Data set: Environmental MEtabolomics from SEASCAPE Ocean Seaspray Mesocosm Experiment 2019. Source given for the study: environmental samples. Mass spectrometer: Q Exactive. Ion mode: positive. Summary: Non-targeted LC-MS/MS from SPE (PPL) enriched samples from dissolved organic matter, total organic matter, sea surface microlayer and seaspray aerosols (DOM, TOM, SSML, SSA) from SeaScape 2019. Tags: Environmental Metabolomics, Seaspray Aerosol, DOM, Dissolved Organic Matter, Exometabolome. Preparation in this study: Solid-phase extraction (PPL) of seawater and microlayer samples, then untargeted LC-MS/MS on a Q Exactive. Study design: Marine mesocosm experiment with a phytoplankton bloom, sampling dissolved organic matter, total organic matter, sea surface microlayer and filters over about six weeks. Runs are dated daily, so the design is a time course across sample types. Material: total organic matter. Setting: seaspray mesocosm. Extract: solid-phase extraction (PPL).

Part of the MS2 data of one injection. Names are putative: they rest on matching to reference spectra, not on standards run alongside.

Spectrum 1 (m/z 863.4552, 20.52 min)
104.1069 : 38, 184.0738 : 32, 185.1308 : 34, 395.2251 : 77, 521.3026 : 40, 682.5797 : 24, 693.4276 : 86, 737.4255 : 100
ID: No annotation.

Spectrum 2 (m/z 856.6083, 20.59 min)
79.0543 : 12 C6H7+, 91.0542 : 22 C7H7+, 93.0697 : 15 C7H9+, 100.1120 : 69 C6H14N+, 105.0698 : 10 C8H9+, 107.0850 : 10 C8H11+, 117.0700 : 11 C9H9+, 119.0853 : 11 C9H11+, 131.0858 : 14 C10H11+, 144.1020 : 65 C7H14NO2+, 162.1127 : 27 C7H16NO3+, 200.1282 : 27 C10H18NO3+, 236.1495 : 10 C10H22NO5+, 528.3853 : 40 C36H50NO2+, 529.3905 : 13, 546.3141 : 11, 546.3973 : 100, 547.4012 : 32
ID: Fragments are those of a DGTS or DGTA betaine lipid. Mass fits DGTS 44:12, C54H81NO7, as [M+H]+.

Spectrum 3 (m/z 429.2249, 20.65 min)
69.0696 : 37 C5H9+, 87.0802 : 6 C5H11O+, 97.0650 : 7 C6H9O+, 109.1015 : 7 C8H13+, 115.0754 : 10 C6H11O2+, 129.0910 : 79 C7H13O2+, 169.0833 : 49 C7H14NaO3+, 171.0052 : 15, 189.0158 : 72 C8H6NaO4+, 189.1279 : 6 C13H17O+, 269.1911 : 7 C19H25O+ loss of C4H9NaO5, 285.0747 : 6, 301.1409 : 73 C16H22NaO4+ loss of C7H12O2, 315.1585 : 7 C19H23O4+ loss of C4H11NaO2, 317.1000 : 100 C15H18NaO6+ loss of C8H16, 317.1366 : 16 C16H22NaO5+ loss of C7H12O, 349.1230 : 6, 381.1530 : 7
ID: Ion C23H34NaO6+, likely [M+Na]+ of C23H34O6; structure open.

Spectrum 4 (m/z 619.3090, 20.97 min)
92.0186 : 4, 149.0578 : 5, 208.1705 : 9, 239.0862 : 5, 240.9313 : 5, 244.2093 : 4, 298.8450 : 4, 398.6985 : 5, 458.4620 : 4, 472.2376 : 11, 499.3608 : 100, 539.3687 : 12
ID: Unassigned.

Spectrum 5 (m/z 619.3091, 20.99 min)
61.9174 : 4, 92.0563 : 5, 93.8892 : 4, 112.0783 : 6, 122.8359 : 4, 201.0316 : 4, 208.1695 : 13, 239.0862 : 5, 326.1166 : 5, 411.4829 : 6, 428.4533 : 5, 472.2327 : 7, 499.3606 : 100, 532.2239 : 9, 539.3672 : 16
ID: Unknown.

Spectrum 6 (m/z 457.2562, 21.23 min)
83.0865 : 16 C6H11+, 97.1012 : 39 C7H13+, 107.0857 : 4, 125.0963 : 30 C8H13O+, 157.1226 : 54 C9H17O2+, 158.1260 : 4, 171.0054 : 14, 189.0162 : 71 C8H6NaO4+, 190.0196 : 4, 197.1152 : 54 C9H18NaO3+, 198.1184 : 5, 301.1416 : 85 C16H22NaO4+ loss of C9H16O2, 302.1453 : 13, 345.1315 : 100 C17H22NaO6+ loss of C8H16, 346.1347 : 15, 377.1555 : 4, 409.1807 : 3, 457.2556 : 69 precursor
ID: Ion C25H38NaO6+, likely [M+Na]+ of C25H38O6; structure open. Class: Benzene and substituted derivatives.

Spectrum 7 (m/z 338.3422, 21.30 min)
69.0697 : 48 C5H9+, 81.0697 : 44 C6H9+, 83.0854 : 88 C6H11+, 95.0853 : 53 C7H11+, 97.0648 : 28 C6H9O+, 97.1010 : 100 C7H13+, 109.1010 : 42 C8H13+, 111.0804 : 31 C7H11O+, 111.1167 : 54 C8H15+, 114.0912 : 44 C6H12NO+, 121.1011 : 44 C9H13+, 123.1167 : 30 C9H15+, 128.1071 : 30 C7H14NO+, 135.1168 : 60 C10H15+, 149.1327 : 52 C11H17+ loss of C11H27NO, 303.3049 : 46 C22H39+ loss of H2O + NH3, 321.3159 : 31 C22H41O+ loss of NH3, 338.3415 : 47 precursor
ID: Lipid FA 22:1 amide (C22H43NO, [M+H]+), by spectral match. Double-bond position and branching are not determined.

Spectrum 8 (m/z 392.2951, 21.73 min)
57.0710 : 1, 158.0967 : 2, 173.1202 : 5, 224.1072 : 1, 238.1228 : 2, 263.1435 : 3, 264.1378 : 1, 280.1701 : 78 C19H22NO+ loss of C8H16, 293.1782 : 1, 320.2012 : 3, 334.2156 : 2, 335.2253 : 4, 336.2328 : 85 C23H30NO+ loss of C4H8, 337.2372 : 1, 362.2483 : 3, 367.2150 : 1, 377.2718 : 2, 392.2955 : 100 precursor
ID: Ion C27H38NO+, likely [M+H]+ of C27H37NO; structure open.

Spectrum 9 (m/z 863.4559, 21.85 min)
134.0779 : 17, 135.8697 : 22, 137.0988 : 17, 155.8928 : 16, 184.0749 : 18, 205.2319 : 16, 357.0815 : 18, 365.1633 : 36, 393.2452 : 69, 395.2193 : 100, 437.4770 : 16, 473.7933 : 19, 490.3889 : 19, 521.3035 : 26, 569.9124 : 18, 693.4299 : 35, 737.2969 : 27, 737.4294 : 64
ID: Not annotated.

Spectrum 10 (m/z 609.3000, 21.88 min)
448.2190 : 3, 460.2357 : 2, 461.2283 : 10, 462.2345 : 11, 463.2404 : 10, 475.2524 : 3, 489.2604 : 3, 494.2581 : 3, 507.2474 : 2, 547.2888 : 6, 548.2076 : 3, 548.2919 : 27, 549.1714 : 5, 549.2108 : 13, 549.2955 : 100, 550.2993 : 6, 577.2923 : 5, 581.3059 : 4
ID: No annotation.

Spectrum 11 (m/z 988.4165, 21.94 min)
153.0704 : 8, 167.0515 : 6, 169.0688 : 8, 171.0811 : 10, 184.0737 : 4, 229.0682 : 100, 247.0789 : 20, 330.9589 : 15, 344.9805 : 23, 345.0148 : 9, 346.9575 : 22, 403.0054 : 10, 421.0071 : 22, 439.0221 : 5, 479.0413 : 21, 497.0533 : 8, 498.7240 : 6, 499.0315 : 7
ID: Not annotated.

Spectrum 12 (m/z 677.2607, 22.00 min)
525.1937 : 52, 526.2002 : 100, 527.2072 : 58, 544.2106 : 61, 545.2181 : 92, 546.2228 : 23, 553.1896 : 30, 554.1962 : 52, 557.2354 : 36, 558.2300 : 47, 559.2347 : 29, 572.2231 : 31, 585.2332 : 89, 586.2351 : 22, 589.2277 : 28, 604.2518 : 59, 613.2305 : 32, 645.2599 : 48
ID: Unknown.

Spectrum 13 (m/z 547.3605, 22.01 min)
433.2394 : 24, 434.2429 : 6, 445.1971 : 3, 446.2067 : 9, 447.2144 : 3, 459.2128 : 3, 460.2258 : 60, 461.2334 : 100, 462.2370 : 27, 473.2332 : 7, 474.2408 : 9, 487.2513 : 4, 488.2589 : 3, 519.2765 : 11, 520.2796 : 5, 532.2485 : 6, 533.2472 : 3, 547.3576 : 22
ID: No confident match or formula.

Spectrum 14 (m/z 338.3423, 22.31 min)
69.0698 : 56 C5H9+, 71.0854 : 36 C5H11+, 81.0698 : 43 C6H9+, 83.0854 : 98 C6H11+, 95.0854 : 61 C7H11+, 97.1011 : 100 C7H13+, 100.0757 : 35 C5H10NO+, 109.1011 : 44 C8H13+, 111.0804 : 33 C7H11O+, 111.1169 : 58 C8H15+, 114.0914 : 50 C6H12NO+, 121.1010 : 52 C9H13+, 128.1070 : 37 C7H14NO+, 135.1170 : 65 C10H15+, 149.1328 : 47 C11H17+ loss of C11H27NO, 303.3049 : 46 C22H39+ loss of H2O + NH3, 321.3155 : 41 C22H41O+ loss of NH3, 338.3411 : 60 precursor
ID: Lipid FA 22:1 amide (C22H43NO, [M+H]+), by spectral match. (fatty acid amide)

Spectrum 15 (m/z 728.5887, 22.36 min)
57.0698 : 13 C4H9+, 71.0857 : 16 C5H11+, 85.1010 : 22 C6H13+, 87.0446 : 8 C4H7O2+, 88.8820 : 6, 89.0596 : 100, 97.1018 : 8 C7H13+, 104.1074 : 6, 107.0709 : 8 C4H11O3+, 133.0860 : 58, 151.0373 : 6, 176.1932 : 6, 177.1127 : 10, 184.0736 : 21 C9H12O4+•, 241.8057 : 6, 454.2057 : 6, 549.7251 : 6, 712.3157 : 6
ID: Ion C38H82NO11+, likely [M+NH4]+ of C38H78O11; structure open. Class: Organooxygen compounds.
Chance of each structure for C38H78O11 [M+NH4]+: 0.52 CCCCCCCCCCCCCCCCCCOCCOCCOCCOCCOCCOCCOCCOCCOCCOCCO | 0.48 something else

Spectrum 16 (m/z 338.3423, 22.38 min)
69.0698 : 60 C5H9+, 71.0854 : 34 C5H11+, 81.0698 : 46 C6H9+, 83.0854 : 94 C6H11+, 95.0856 : 54 C7H11+, 97.1011 : 100 C7H13+, 100.0756 : 35 C5H10NO+, 109.1013 : 51 C8H13+, 111.0805 : 38 C7H11O+, 111.1168 : 46 C8H15+, 114.0914 : 56 C6H12NO+, 121.1011 : 51 C9H13+, 128.1071 : 34 C7H14NO+, 135.1168 : 66 C10H15+, 149.1328 : 50 C11H17+ loss of C11H27NO, 303.3050 : 54 C22H39+ loss of H2O + NH3, 321.3167 : 32, 338.3423 : 79 precursor
ID: [M+H]+ of FA 22:1 amide, C22H43NO; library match, given at the level the spectrum supports.

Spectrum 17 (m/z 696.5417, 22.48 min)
67.0538 : 3, 79.0540 : 2, 81.0696 : 4 C6H9+, 93.0697 : 3, 95.0851 : 5 C7H11+, 109.1008 : 3, 121.1008 : 3, 123.1170 : 2, 135.1171 : 2, 199.2053 : 2, 252.2319 : 9 C16H30NO+, 252.2687 : 12 C17H34N+, 264.2688 : 100 C18H34N+, 282.2793 : 8 C18H36NO+, 311.2967 : 2, 470.4734 : 12 C33H60N+, 486.4696 : 9, 498.4673 : 6 C34H60NO+ loss of C6H14O7
ID: [M+H]+ of HexCer 18:1;O2/16:2, C40H73NO8 (rule-based lipid annotation).

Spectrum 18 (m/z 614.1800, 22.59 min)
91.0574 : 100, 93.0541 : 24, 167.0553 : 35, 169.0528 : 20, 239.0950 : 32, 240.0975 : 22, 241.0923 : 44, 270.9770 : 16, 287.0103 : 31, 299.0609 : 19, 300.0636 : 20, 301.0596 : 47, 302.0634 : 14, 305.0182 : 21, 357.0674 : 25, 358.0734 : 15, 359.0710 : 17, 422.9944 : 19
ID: Unknown.

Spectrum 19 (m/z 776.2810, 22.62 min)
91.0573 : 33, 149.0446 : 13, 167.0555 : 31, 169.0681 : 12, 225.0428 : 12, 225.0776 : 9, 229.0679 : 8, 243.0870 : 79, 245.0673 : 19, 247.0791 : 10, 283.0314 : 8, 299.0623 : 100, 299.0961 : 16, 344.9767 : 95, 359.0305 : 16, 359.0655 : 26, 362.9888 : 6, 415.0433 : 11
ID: No confident match or formula.

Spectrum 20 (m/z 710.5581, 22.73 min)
81.0698 : 5 C6H9+, 93.0697 : 3, 95.0855 : 6 C7H11+, 107.0859 : 3, 109.1011 : 4, 121.1013 : 3, 135.1173 : 3, 236.1498 : 7 C10H22NO5+, 252.2687 : 13 C17H34N+, 264.2690 : 100 C18H34N+, 266.2483 : 10 C17H32NO+, 266.2860 : 3, 278.2846 : 23 C19H36N+, 282.2797 : 8 C18H36NO+, 473.3678 : 3, 484.4887 : 12 C34H62N+, 500.4837 : 13 C34H62NO+, 512.4819 : 7 C35H62NO+ loss of C6H14O7
ID: Fragments are those of a hexosylceramide. Mass fits HexCer 18:1;O2/17:2, C41H75NO8, as [M+H]+. Double-bond positions are not determined.

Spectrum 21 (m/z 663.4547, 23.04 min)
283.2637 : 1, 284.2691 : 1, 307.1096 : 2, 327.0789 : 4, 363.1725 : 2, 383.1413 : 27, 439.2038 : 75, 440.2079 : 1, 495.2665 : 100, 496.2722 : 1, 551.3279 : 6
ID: Not annotated.

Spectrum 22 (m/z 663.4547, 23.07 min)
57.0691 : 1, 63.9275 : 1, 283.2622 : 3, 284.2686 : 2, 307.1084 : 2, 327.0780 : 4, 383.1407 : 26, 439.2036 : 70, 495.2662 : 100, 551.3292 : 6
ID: No confident match or formula.

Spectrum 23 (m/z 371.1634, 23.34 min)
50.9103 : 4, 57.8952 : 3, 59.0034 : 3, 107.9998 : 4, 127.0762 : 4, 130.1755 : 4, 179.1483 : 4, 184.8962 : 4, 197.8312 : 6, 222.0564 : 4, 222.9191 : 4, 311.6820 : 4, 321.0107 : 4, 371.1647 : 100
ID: Not annotated.

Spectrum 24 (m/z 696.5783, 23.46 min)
144.1020 : 3, 174.8166 : 1, 236.1490 : 14 C10H22NO5+, 252.2685 : 5 C17H34N+, 256.2638 : 2, 264.2690 : 25 C18H34N+, 266.2842 : 20 C18H36N+, 278.2845 : 100 C19H36N+, 282.2807 : 3, 296.2958 : 9 C19H38NO+, 311.2967 : 4, 319.3387 : 2, 442.3650 : 2, 446.3582 : 2, 460.3645 : 7 C25H50NO6+, 467.1200 : 2, 472.3755 : 4, 493.7396 : 1
ID: Level 3: DGTS 31:1 | C41H77NO7 | [M+H]+. Only the total of carbons and double bonds is known.

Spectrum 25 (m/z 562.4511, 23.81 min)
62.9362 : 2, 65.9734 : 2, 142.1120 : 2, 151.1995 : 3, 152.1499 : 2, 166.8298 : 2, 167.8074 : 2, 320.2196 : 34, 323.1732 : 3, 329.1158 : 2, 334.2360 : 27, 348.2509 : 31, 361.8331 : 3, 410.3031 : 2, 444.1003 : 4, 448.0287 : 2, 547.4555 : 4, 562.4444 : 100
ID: Unassigned.

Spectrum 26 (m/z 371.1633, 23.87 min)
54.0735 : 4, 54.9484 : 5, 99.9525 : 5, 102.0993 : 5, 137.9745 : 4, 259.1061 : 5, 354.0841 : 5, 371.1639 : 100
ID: Not annotated.

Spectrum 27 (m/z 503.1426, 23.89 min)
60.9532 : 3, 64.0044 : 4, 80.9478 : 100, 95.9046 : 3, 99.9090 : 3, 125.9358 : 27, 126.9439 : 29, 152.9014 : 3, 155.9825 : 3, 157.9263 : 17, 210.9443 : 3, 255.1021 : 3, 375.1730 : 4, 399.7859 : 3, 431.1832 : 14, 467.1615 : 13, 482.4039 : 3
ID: No annotation.

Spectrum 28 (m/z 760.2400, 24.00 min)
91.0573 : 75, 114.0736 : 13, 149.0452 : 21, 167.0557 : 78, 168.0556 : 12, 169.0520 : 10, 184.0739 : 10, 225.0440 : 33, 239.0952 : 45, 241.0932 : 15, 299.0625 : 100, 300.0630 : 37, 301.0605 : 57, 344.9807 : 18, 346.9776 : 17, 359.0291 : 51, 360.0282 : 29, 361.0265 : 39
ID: Unassigned.

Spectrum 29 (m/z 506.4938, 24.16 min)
95.0853 : 1, 242.2482 : 1, 250.2534 : 2, 252.2688 : 12 C17H34N+, 264.2449 : 3, 264.2687 : 100 C18H34N+, 266.2847 : 1, 278.2842 : 10 C19H36N+, 282.2791 : 14 C18H36NO+, 296.2960 : 1
ID: Lipid: Cer 18:1;O2/15:0 (C33H65NO3, [M+H-H2O]+). Double-bond positions are not determined.
